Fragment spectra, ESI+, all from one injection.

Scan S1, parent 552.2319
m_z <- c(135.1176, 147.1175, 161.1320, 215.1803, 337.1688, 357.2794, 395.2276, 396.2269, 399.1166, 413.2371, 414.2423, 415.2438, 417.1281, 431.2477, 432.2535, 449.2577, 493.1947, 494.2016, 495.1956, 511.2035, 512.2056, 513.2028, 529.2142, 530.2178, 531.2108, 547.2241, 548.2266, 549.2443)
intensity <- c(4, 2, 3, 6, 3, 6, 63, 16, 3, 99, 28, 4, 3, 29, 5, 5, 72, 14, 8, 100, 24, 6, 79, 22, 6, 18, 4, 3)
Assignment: No annotation. Observed at 5.4 min.

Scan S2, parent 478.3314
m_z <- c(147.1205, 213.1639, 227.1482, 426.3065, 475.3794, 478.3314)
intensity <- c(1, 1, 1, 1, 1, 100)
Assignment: Unknown. Observed at 5.0 min.

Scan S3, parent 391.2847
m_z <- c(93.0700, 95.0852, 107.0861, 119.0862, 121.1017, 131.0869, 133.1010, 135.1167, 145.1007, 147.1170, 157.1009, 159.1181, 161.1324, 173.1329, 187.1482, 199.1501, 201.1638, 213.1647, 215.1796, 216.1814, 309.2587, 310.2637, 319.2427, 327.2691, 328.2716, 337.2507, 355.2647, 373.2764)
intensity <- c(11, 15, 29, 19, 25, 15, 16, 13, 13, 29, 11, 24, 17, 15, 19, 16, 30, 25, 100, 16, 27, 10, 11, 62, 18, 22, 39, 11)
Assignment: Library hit: 12-Ketolithocholic acid; C24H38O4; [M+H]+; CC(CCC(=O)O)C1CCC2C3CCC4CC(O)CCC4(C)C3CC(=O)C12C. Belongs to Lipids and lipid-like molecules > Steroids and steroid derivatives. Observed at 5.5 min.
Peak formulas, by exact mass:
95.0852: C7H11+
107.0861: C8H11+
119.0862: C9H11+
121.1017: C9H13+
133.1010: C10H13+
135.1167: C10H15+
145.1007: C11H13+
147.1170: C11H15+
157.1009: C12H13+
161.1324: C12H17+
173.1329: C13H17+
187.1482: C14H19+
201.1638: C15H21+
213.1647: C16H21+
215.1796: C16H23+
309.2587: C23H33+ loss of CH6O4
319.2427: C24H31+ loss of H8O4
327.2691: C23H35O+ loss of CH2O2 + H2O
355.2647: C24H35O2+ loss of 2 H2O

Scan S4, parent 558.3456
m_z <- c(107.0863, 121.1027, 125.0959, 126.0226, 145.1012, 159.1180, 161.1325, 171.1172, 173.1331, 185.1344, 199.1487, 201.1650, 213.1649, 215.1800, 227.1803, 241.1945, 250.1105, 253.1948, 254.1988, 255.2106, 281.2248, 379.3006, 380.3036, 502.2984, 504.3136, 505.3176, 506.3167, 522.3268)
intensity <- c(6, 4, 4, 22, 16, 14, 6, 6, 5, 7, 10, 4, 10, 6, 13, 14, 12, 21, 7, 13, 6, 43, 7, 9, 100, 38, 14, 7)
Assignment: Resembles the [M+H-H2O]+ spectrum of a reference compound (CC(CCC(O)C(C)C(=O)NCCS(=O)(=O)O)C1CCC2C3C(O)CC4CC(O)CCC4(C)C3CC(O)C12C, m/z 556.3303); the precursor differs by +H2. Ion formula C29H52NO7S+. The scaffold is a hypothesis. Observed at 5.3 min.
Peak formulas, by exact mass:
126.0226: C2H8NO3S+
145.1012: C11H13+
161.1325: C12H17+
171.1172: C13H15+
173.1331: C13H17+
199.1487: C15H19+
213.1649: C16H21+
215.1800: C16H23+
227.1803: C17H23+
241.1945: C18H25+
250.1105: C10H20NO4S+
253.1948: C19H25+
255.2106: C19H27+
379.3006: C27H39O+
504.3136: C29H46NO4S+ loss of 3 H2O
522.3268: C29H48NO5S+ loss of 2 H2O

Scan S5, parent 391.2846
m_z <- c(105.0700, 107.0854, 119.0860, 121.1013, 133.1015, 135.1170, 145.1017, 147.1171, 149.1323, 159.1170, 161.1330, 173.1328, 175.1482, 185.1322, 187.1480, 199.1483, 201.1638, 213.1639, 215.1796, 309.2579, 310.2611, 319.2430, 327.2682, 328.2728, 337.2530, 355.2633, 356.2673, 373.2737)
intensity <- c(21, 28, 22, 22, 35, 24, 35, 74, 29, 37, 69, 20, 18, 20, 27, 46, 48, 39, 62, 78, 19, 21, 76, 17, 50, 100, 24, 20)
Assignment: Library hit: 12-Ketolithocholic acid; C24H38O4; [M+H]+; C1(C(C)CCC(=O)O)CCC2C3CCC4CC(O)CCC4(C)C3CC(=O)C12C. Observed at 5.6 min.
Peak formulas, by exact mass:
105.0700: C8H9+
107.0854: C8H11+
119.0860: C9H11+
121.1013: C9H13+
133.1015: C10H13+
135.1170: C10H15+
145.1017: C11H13+
147.1171: C11H15+
149.1323: C11H17+
159.1170: C12H15+
161.1330: C12H17+
173.1328: C13H17+
175.1482: C13H19+
185.1322: C14H17+
187.1480: C14H19+
199.1483: C15H19+
201.1638: C15H21+
213.1639: C16H21+
215.1796: C16H23+
309.2579: C23H33+ loss of CH6O4
319.2430: C24H31+ loss of H8O4
327.2682: C23H35O+ loss of CH2O2 + H2O
337.2530: C24H33O+ loss of 3 H2O
355.2633: C24H35O2+ loss of 2 H2O
373.2737: C24H37O3+ loss of H2O

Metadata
Species: Acinonyx jubatus
Mass spectrometer: maXis
Run details: material: feces; time: day 11 of diet change; health: healthy
Title: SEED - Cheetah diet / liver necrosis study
